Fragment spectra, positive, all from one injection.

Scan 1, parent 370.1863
95.049:11[C6H7O+] 159.117:10[C12H15+] 229.123:17[C15H17O2+ (C3H11NO5 lost)] 243.138:22[C16H19O2+ (C2H9NO5 lost)] 247.133:15[C15H19O3+ (C3H9NO4 lost)] 261.149:19[C16H21O3+ (C2H7NO4 lost)] 271.133:24[C17H19O3+ (CH9NO4 lost)] 271.169:11 275.128:20[C16H19O4+ (C2H9NO3 lost)] 289.144:50[C17H21O4+ (CH7NO3 lost)] 289.179:13 293.139:17[C16H21O5+ (C2H7NO2 lost)] 299.128:15[C18H19O4+ (H9NO3 lost)] 299.165:11 307.154:44[C17H23O5+ (CH5NO2 lost)] 317.138:49[C18H21O5+ (2 H2O + NH3 lost)] 317.175:25 321.133:11[C17H21O6+ (CH7NO lost)] 335.149:100[C18H23O6+ (H2O + NH3 lost)] 335.186:28 353.159:64[C18H25O7+ (NH3 lost)] 353.196:11
ID: Likely formula C18H24O7 ([M+NH4]+, ion C18H28NO7+). (p = 0.97). tR 6.0 min.

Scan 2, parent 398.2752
89.060:41[C4H9O2+] 97.101:5[C7H13+] 99.044:10[C5H7O2+] 107.086:4 125.096:9[C8H13O+] 133.086:45 169.122:100[C10H17O2+] 177.112:4[C8H17O4+] 239.149:30[C10H23O6+ (C8H17NO2 lost)] 299.164:4 317.139:5 317.175:6 327.160:4 335.149:6 335.186:3 345.133:4 345.170:8 363.143:10 363.182:10 363.238:6[C18H35O7+ (H2O + NH3 lost)] 381.154:6 381.192:5
ID: Likely formula C18H36O8 ([M+NH4]+, ion C18H40NO8+). Class: Fatty Acyls. (p = 0.98). tR 6.1 min.

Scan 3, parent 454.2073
87.044:20[C4H7O2+] 89.060:55[C4H9O2+] 103.039:43[C4H7O3+] 133.086:36 309.149:17[C20H21O3+ (C2H11NO6 lost)] 313.144:17[C19H21O4+ (C3H11NO5 lost)] 327.159:24[C20H23O4+ (C2H9NO5 lost)] 337.143:17[C21H21O4+ (CH11NO5 lost)] 345.170:18[C20H25O5+ (C2H7NO4 lost)] 355.154:37[C21H23O5+ (CH9NO4 lost)] 355.192:23 359.149:19[C20H23O6+ (C2H9NO3 lost)] 373.165:52[C21H25O6+ (CH7NO3 lost)] 373.203:21 377.158:15 383.148:25 383.187:20 391.176:35[C21H27O7+ (CH5NO2 lost)] 401.159:59[C22H25O7+ (2 H2O + NH3 lost)] 401.198:32 419.170:100[C22H27O8+ (H2O + NH3 lost)] 437.181:49[C22H29O9+ (NH3 lost)]
ID: Likely formula C22H28O9 ([M+NH4]+, ion C22H32NO9+). (p = 0.96). tR 5.9 min.

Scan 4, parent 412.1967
83.049:19[C5H7O+] 95.049:19[C6H7O+] 165.091:29[C10H13O2+] 243.138:16[C16H19O2+ (C4H11NO6 lost)] 271.133:19[C17H19O3+ (C3H11NO5 lost)] 285.149:23[C18H21O3+ (C2H9NO5 lost)] 289.144:15[C17H21O4+ (C3H9NO4 lost)] 299.128:15[C18H19O4+ (C2H11NO4 lost)] 303.159:21[C18H23O4+ (C2H7NO4 lost)] 313.143:29[C19H21O4+ (CH9NO4 lost)] 313.180:14 317.139:20[C18H21O5+ (C2H9NO3 lost)] 331.154:55[C19H23O5+ (CH7NO3 lost)] 331.191:14 335.149:17[C18H23O6+ (C2H7NO2 lost)] 341.138:16[C20H21O5+ (H9NO3 lost)] 349.165:41[C19H25O6+ (CH5NO2 lost)] 359.149:52[C20H23O6+ (2 H2O + NH3 lost)] 359.187:25 377.159:100[C20H25O7+ (H2O + NH3 lost)] 377.198:25 395.169:55[C20H27O8+ (NH3 lost)]
ID: Likely formula C20H26O8 ([M+NH4]+, ion C20H30NO8+). (p = 0.97). tR 6.0 min.

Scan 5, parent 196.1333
150.091:10[C9H12NO+ (C2H6O lost)] 150.128:3 178.123:100[C11H16NO+ (H2O lost)] 196.133:77[C11H18NO2+ precursor]
ID: Ion formula C11H18NO2+; adduct and structure open. (p = 1.00). tR 6.1 min.

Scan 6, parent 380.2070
157.101:15[C12H13+] 171.117:14[C13H15+] 215.107:13[C14H15O2+ (C6H15NO4 lost)] 239.144:13[C17H19O+ (C3H11NO5 lost)] 243.138:14[C16H19O2+ (C4H11NO4 lost)] 257.154:20[C17H21O2+ (C3H9NO4 lost)] 271.133:16[C17H19O3+ (C3H11NO3 lost)] 271.169:17[C18H23O2+ (C2H7NO4 lost)] 281.154:20[C19H21O2+ (CH9NO4 lost)] 285.148:18[C18H21O3+ (C2H9NO3 lost)] 299.128:27[C18H19O4+ (C2H11NO2 lost)] 299.164:43[C19H23O3+ (CH7NO3 lost)] 303.159:15[C18H23O4+ (C2H7NO2 lost)] 317.138:32[C18H21O5+ (C2H9NO lost)] 317.175:37[C19H25O4+ (CH5NO2 lost)] 327.122:25 327.159:45[C20H23O4+ (2 H2O + NH3 lost)] 345.133:60 345.170:100[C20H25O5+ (H2O + NH3 lost)] 363.143:70 363.181:87[C20H27O6+ (NH3 lost)] 380.209:28[C20H30NO6+ precursor]
ID: Likely formula C20H26O6 ([M+NH4]+, ion C20H30NO6+). (p = 0.96). tR 6.1 min.

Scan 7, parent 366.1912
229.123:9[C15H17O2+ (C4H11NO4 lost)] 239.143:13[C17H19O+ (C2H9NO5 lost)] 243.139:15[C16H19O2+ (C3H9NO4 lost)] 257.154:20[C17H21O2+ (C2H7NO4 lost)] 267.138:16[C18H19O2+ (CH9NO4 lost)] 271.133:14[C17H19O3+ (C2H9NO3 lost)] 285.113:9[C17H17O4+ (C2H11NO2 lost)] 285.149:41[C18H21O3+ (CH7NO3 lost)] 287.164:10[C18H23O3+ (CH5NO3 lost)] 289.144:13[C17H21O4+ (C2H7NO2 lost)] 303.123:12[C17H19O5+ (C2H9NO lost)] 303.159:43[C18H23O4+ (CH5NO2 lost)] 313.144:38[C19H21O4+ (2 H2O + NH3 lost)] 313.180:11 331.118:17 331.154:85[C19H23O5+ (H2O + NH3 lost)] 331.191:14 343.112:29 348.182:12 349.127:22 349.165:100[C19H25O6+ (NH3 lost)] 366.193:32[C19H28NO6+ precursor]
ID: Ion formula C19H28NO6+; adduct and structure open. (p = 1.00). tR 5.9 min.

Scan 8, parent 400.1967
136.112:17 190.159:23[C13H20N+] 231.138:17[C15H19O2+ (C4H11NO6 lost)] 255.138:19[C17H19O2+ (C2H11NO6 lost)] 259.133:23[C16H19O3+ (C3H11NO5 lost)] 273.148:31[C17H21O3+ (C2H9NO5 lost)] 275.164:17[C17H23O3+ (C2H7NO5 lost)] 287.128:20[C17H19O4+ (C2H11NO4 lost)] 291.159:20[C17H23O4+ (C2H7NO4 lost)] 301.143:41[C18H21O4+ (CH9NO4 lost)] 301.180:25 305.138:27[C17H21O5+ (C2H9NO3 lost)] 319.154:66[C18H23O5+ (CH7NO3 lost)] 319.191:35 329.138:22[C19H21O5+ (H9NO3 lost)] 329.175:26 337.164:39[C18H25O6+ (CH5NO2 lost)] 347.148:63[C19H23O6+ (2 H2O + NH3 lost)] 347.186:38 365.159:100[C19H25O7+ (H2O + NH3 lost)] 365.197:36 383.170:39[C19H27O8+ (NH3 lost)]
ID: Ion formula C19H30NO8+; adduct and structure open. (p = 1.00). tR 5.9 min.

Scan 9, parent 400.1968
193.086:16[C11H13O3+] 231.138:16[C15H19O2+ (C4H11NO6 lost)] 245.117:16 259.133:22[C16H19O3+ (C3H11NO5 lost)] 273.149:26[C17H21O3+ (C2H9NO5 lost)] 277.144:18[C16H21O4+ (C3H9NO4 lost)] 287.128:21[C17H19O4+ (C2H11NO4 lost)] 291.159:23[C17H23O4+ (C2H7NO4 lost)] 301.143:38[C18H21O4+ (CH9NO4 lost)] 301.179:20 305.138:28[C17H21O5+ (C2H9NO3 lost)] 319.154:59[C18H23O5+ (CH7NO3 lost)] 319.190:19 329.138:26[C19H21O5+ (H9NO3 lost)] 329.175:23 337.164:44[C18H25O6+ (CH5NO2 lost)] 347.148:59[C19H23O6+ (2 H2O + NH3 lost)] 347.186:39 351.144:20[C18H23O7+ (CH7NO lost)] 365.159:100[C19H25O7+ (H2O + NH3 lost)] 365.197:35 383.169:40
ID: Likely formula C19H26O8 ([M+NH4]+, ion C19H30NO8+). (p = 0.95). tR 6.0 min.

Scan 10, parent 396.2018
119.086:12[C9H11+] 243.138:11[C16H19O2+ (C4H11NO5 lost)] 255.138:20[C17H19O2+ (C3H11NO5 lost)] 269.154:22[C18H21O2+ (C2H9NO5 lost)] 271.169:13[C18H23O2+ (C2H7NO5 lost)] 273.149:12[C17H21O3+ (C3H9NO4 lost)] 287.164:17[C18H23O3+ (C2H7NO4 lost)] 297.149:31[C19H21O3+ (CH9NO4 lost)] 301.144:21[C18H21O4+ (C2H9NO3 lost)] 315.123:14[C18H19O5+ (C2H11NO2 lost)] 315.159:60[C19H23O4+ (CH7NO3 lost)] 319.154:14[C18H23O5+ (C2H7NO2 lost)] 325.144:17[C20H21O4+ (H9NO3 lost)] 333.133:18[C18H21O6+ (C2H9NO lost)] 333.170:45[C19H25O5+ (CH5NO2 lost)] 343.154:56[C20H23O5+ (2 H2O + NH3 lost)] 343.191:13 361.127:26 361.165:100[C20H25O6+ (H2O + NH3 lost)] 379.137:25 379.176:77[C20H27O7+ (NH3 lost)] 396.205:23[C20H30NO7+ precursor]
ID: Likely formula C20H26O7 ([M+NH4]+, ion C20H30NO7+). (p = 0.98). tR 6.1 min.

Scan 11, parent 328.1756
107.086:9[C8H11+] 119.086:10[C9H11+] 187.112:13[C13H15O+ (C3H11NO5 lost)] 191.107:10[C12H15O2+ (C4H11NO4 lost)] 201.128:9[C14H17O+ (C2H9NO5 lost)] 203.143:10 205.122:16[C13H17O2+ (C3H9NO4 lost)] 215.107:11[C14H15O2+ (C2H11NO4 lost)] 219.138:21[C14H19O2+ (C2H7NO4 lost)] 229.123:19[C15H17O2+ (CH9NO4 lost)] 233.117:20[C14H17O3+ (C2H9NO3 lost)] 247.133:41[C15H19O3+ (CH7NO3 lost)] 249.149:9 251.128:17 257.118:9[C16H17O3+ (H9NO3 lost)] 265.144:35[C15H21O4+ (CH5NO2 lost)] 275.128:43[C16H19O4+ (2 H2O + NH3 lost)] 275.164:12 279.123:12 293.139:100[C16H21O5+ (H2O + NH3 lost)] 293.174:14 311.149:85[C16H23O6+ (NH3 lost)]
ID: Level 3: related to the [M+NH4]+ ion of Ambrosic acid, C=C(C(=O)O)C1CC2(C)C(=O)CCC23OC1CC3C, with +CH2O2 (+46.0055 Da). Ion C16H26NO6+, neutral C16H22O6. The link is tentative. tR 6.0 min.

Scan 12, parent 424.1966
255.138:17[C17H19O2+ (C4H11NO6 lost)] 269.154:15[C18H21O2+ (C3H9NO6 lost)] 283.133:21[C18H19O3+ (C3H11NO5 lost)] 297.149:26[C19H21O3+ (C2H9NO5 lost)] 299.164:15[C19H23O3+ (C2H7NO5 lost)] 301.144:16[C18H21O4+ (C3H9NO4 lost)] 315.159:29[C19H23O4+ (C2H7NO4 lost)] 325.143:30[C20H21O4+ (CH9NO4 lost)] 325.180:20 329.138:17[C19H21O5+ (C2H9NO3 lost)] 343.154:60[C20H23O5+ (CH7NO3 lost)] 343.191:27 347.149:17[C19H23O6+ (C2H7NO2 lost)] 353.175:17 361.165:46[C20H25O6+ (CH5NO2 lost)] 371.149:40[C21H23O6+ (2 H2O + NH3 lost)] 371.186:36 389.159:100[C21H25O7+ (H2O + NH3 lost)] 389.198:35 407.170:69[C21H27O8+ (NH3 lost)] 407.210:15 424.191:17
ID: Likely formula C21H26O8 ([M+NH4]+, ion C21H30NO8+). (p = 0.94). tR 6.0 min.

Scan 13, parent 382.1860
155.107:12[C9H15O2+] 215.127:69[C11H19O4+ (C8H9NO3 lost)] 241.123:14[C16H17O2+ (C3H11NO5 lost)] 255.138:22[C17H19O2+ (C2H9NO5 lost)] 257.154:15[C17H21O2+ (C2H7NO5 lost)] 259.132:14 273.149:22[C17H21O3+ (C2H7NO4 lost)] 283.134:21[C18H19O3+ (CH9NO4 lost)] 283.169:12 287.128:14[C17H19O4+ (C2H9NO3 lost)] 291.159:16[C17H23O4+ (C2H5NO3 lost)] 301.144:53[C18H21O4+ (CH7NO3 lost)] 301.180:17 305.139:19[C17H21O5+ (C2H7NO2 lost)] 319.154:54[C18H23O5+ (CH5NO2 lost)] 329.139:43[C19H21O5+ (2 H2O + NH3 lost)] 329.175:29 347.149:100[C19H23O6+ (H2O + NH3 lost)] 347.187:37 365.160:86[C19H25O7+ (NH3 lost)] 365.198:20 382.187:25[C19H28NO7+ precursor]
ID: Likely formula C19H24O7 ([M+NH4]+, ion C19H28NO7+). (p = 0.98). tR 6.0 min.

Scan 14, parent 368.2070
87.044:39[C4H7O2+] 89.060:12[C4H9O2+] 99.044:10[C5H7O2+] 103.039:64[C4H7O3+] 125.096:17[C8H13O+] 163.097:68[C7H15O4+] 169.122:100[C10H17O2+ (C9H13NO4 lost)] 191.091:25[C8H15O5+ (C11H15NO lost)] 209.102:67[C8H17O6+ (C11H13N lost)] 259.169:9[C17H23O2+ (C2H7NO4 lost)] 269.153:14[C18H21O2+ (CH9NO4 lost)] 287.128:13[C17H19O4+ (C2H11NO2 lost)] 287.164:29[C18H23O3+ (CH7NO3 lost)] 305.138:20[C17H21O5+ (C2H9NO lost)] 305.174:16[C18H25O4+ (CH5NO2 lost)] 315.123:11 315.159:67[C19H23O4+ (2 H2O + NH3 lost)] 333.133:30 333.170:83[C19H25O5+ (H2O + NH3 lost)] 351.143:30 351.180:37[C19H27O6+ (NH3 lost)] 368.210:9[C19H30NO6+ precursor]
ID: Likely formula C19H26O6 ([M+NH4]+, ion C19H30NO6+). (p = 1.00). tR 6.1 min.

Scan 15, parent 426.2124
81.070:18[C6H9+] 89.060:33[C4H9O2+] 99.044:28[C5H7O2+] 243.138:17[C16H19O2+ (C5H13NO6 lost)] 285.148:23[C18H21O3+ (C3H11NO5 lost)] 299.164:27[C19H23O3+ (C2H9NO5 lost)] 303.159:17[C18H23O4+ (C3H9NO4 lost)] 313.144:17[C19H21O4+ (C2H11NO4 lost)] 317.175:18[C19H25O4+ (C2H7NO4 lost)] 327.159:38[C20H23O4+ (CH9NO4 lost)] 331.154:24[C19H23O5+ (C2H9NO3 lost)] 345.132:18 345.170:60[C20H25O5+ (CH7NO3 lost)] 349.165:17[C19H25O6+ (C2H7NO2 lost)] 355.154:24[C21H23O5+ (H9NO3 lost)] 363.143:19 363.181:38[C20H27O6+ (CH5NO2 lost)] 373.165:70[C21H25O6+ (2 H2O + NH3 lost)] 373.203:17 391.136:25 391.175:100[C21H27O7+ (H2O + NH3 lost)] 409.186:55[C21H29O8+ (NH3 lost)]
ID: Likely formula C21H28O8 ([M+NH4]+, ion C21H32NO8+). (p = 0.98). tR 6.1 min.

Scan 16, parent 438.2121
269.153:14[C18H21O2+ (C4H11NO6 lost)] 297.149:22[C19H21O3+ (C3H11NO5 lost)] 311.164:24[C20H23O3+ (C2H9NO5 lost)] 315.159:17[C19H23O4+ (C3H9NO4 lost)] 325.143:15[C20H21O4+ (C2H11NO4 lost)] 329.138:14[C19H21O5+ (C3H11NO3 lost)] 329.175:21[C20H25O4+ (C2H7NO4 lost)] 339.159:37[C21H23O4+ (CH9NO4 lost)] 343.155:22[C20H23O5+ (C2H9NO3 lost)] 357.132:16 357.170:58[C21H25O5+ (CH7NO3 lost)] 361.165:17[C20H25O6+ (C2H7NO2 lost)] 367.154:19[C22H23O5+ (H9NO3 lost)] 375.143:17 375.181:36[C21H27O6+ (CH5NO2 lost)] 385.165:57[C22H25O6+ (2 H2O + NH3 lost)] 385.203:16 403.137:18 403.175:100[C22H27O7+ (H2O + NH3 lost)] 421.147:17 421.186:65[C22H29O8+ (NH3 lost)] 438.212:19[C22H32NO8+ precursor]
ID: Likely formula C22H28O8 ([M+NH4]+, ion C22H32NO8+). (p = 0.95). tR 6.0 min.

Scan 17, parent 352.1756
171.117:9[C13H15+ (C5H11NO6 lost)] 185.133:9[C14H17+ (C4H9NO6 lost)] 225.128:9[C16H17O+ (C2H9NO5 lost)] 227.143:9[C16H19O+ (C2H7NO5 lost)] 229.123:15[C15H17O2+ (C3H9NO4 lost)] 243.138:23[C16H19O2+ (C2H7NO4 lost)] 245.154:10[C16H21O2+ (C2H5NO4 lost)] 253.123:10[C17H17O2+ (CH9NO4 lost)] 257.117:10[C16H17O3+ (C2H9NO3 lost)] 271.133:34[C17H19O3+ (CH7NO3 lost)] 271.169:14 273.149:9[C17H21O3+ (CH5NO3 lost)] 275.129:10[C16H19O4+ (C2H7NO2 lost)] 289.144:45[C17H21O4+ (CH5NO2 lost)] 299.128:22[C18H19O4+ (2 H2O + NH3 lost)] 299.165:15 317.139:67[C18H21O5+ (H2O + NH3 lost)] 317.175:29 334.168:10 335.149:100[C18H23O6+ (NH3 lost)] 335.186:30 352.177:35[C18H26NO6+ precursor]
ID: Ion formula C18H26NO6+; adduct and structure open. (p = 1.00). tR 6.0 min.

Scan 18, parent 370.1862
229.122:19[C15H17O2+ (C3H11NO5 lost)] 243.138:23[C16H19O2+ (C2H9NO5 lost)] 245.154:12[C16H21O2+ (C2H7NO5 lost)] 247.133:16[C15H19O3+ (C3H9NO4 lost)] 257.117:12[C16H17O3+ (C2H11NO4 lost)] 261.149:21[C16H21O3+ (C2H7NO4 lost)] 271.133:25[C17H19O3+ (CH9NO4 lost)] 271.169:13 275.128:22[C16H19O4+ (C2H9NO3 lost)] 289.144:54[C17H21O4+ (CH7NO3 lost)] 289.180:13 293.139:20[C16H21O5+ (C2H7NO2 lost)] 299.128:15[C18H19O4+ (H9NO3 lost)] 307.154:52[C17H23O5+ (CH5NO2 lost)] 307.190:12 317.139:49[C18H21O5+ (2 H2O + NH3 lost)] 317.174:27 321.133:16[C17H21O6+ (CH7NO lost)] 335.149:100[C18H23O6+ (H2O + NH3 lost)] 335.185:33 353.159:77[C18H25O7+ (NH3 lost)] 353.196:14
ID: Likely formula C18H24O7 ([M+NH4]+, ion C18H28NO7+). (p = 0.99). tR 6.1 min.

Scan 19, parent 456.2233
83.049:20[C5H7O+] 107.086:22[C8H11+] 119.086:20[C9H11+] 297.150:27[C19H21O3+ (C3H13NO6 lost)] 311.164:22[C20H23O3+ (C2H11NO6 lost)] 315.159:22[C19H23O4+ (C3H11NO5 lost)] 329.139:24[C19H21O5+ (C3H13NO4 lost)] 329.175:27[C20H25O4+ (C2H9NO5 lost)] 339.159:20[C21H23O4+ (CH11NO5 lost)] 343.154:30[C20H23O5+ (C2H11NO4 lost)] 347.149:21[C19H23O6+ (C3H11NO3 lost)] 357.170:47[C21H25O5+ (CH9NO4 lost)] 361.165:30[C20H25O6+ (C2H9NO3 lost)] 375.142:27 375.180:59[C21H27O6+ (CH7NO3 lost)] 379.178:25 385.165:46[C22H25O6+ (H9NO3 lost)] 393.196:34 403.175:87[C22H27O7+ (2 H2O + NH3 lost)] 421.146:28 421.186:100[C22H29O8+ (H2O + NH3 lost)] 439.206:36
ID: Likely formula C22H30O9 ([M+NH4]+, ion C22H34NO9+). (p = 0.96). tR 6.0 min.

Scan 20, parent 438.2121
107.086:15[C8H11+] 133.101:16 145.101:16 255.138:16[C17H19O2+ (C5H13NO6 lost)] 269.154:19[C18H21O2+ (C4H11NO6 lost)] 297.149:19[C19H21O3+ (C3H11NO5 lost)] 311.164:24[C20H23O3+ (C2H9NO5 lost)] 315.159:18[C19H23O4+ (C3H9NO4 lost)] 329.175:22[C20H25O4+ (C2H7NO4 lost)] 339.159:34[C21H23O4+ (CH9NO4 lost)] 343.155:23[C20H23O5+ (C2H9NO3 lost)] 357.170:53[C21H25O5+ (CH7NO3 lost)] 361.165:15[C20H25O6+ (C2H7NO2 lost)] 367.154:21[C22H23O5+ (H9NO3 lost)] 375.142:18 375.181:42[C21H27O6+ (CH5NO2 lost)] 385.165:62[C22H25O6+ (2 H2O + NH3 lost)] 385.203:17 403.137:16 403.175:100[C22H27O7+ (H2O + NH3 lost)] 421.148:15 421.186:62[C22H29O8+ (NH3 lost)]
ID: Likely formula C22H28O8 ([M+NH4]+, ion C22H32NO8+). (p = 0.94). tR 6.1 min.

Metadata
Source given for the study: Ocean Environmental Samples
Mass spectrometer: Q Exactive
Study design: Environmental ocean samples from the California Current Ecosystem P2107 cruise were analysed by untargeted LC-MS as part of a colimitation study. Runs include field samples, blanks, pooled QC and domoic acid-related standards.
Method: Q Exactive
Project: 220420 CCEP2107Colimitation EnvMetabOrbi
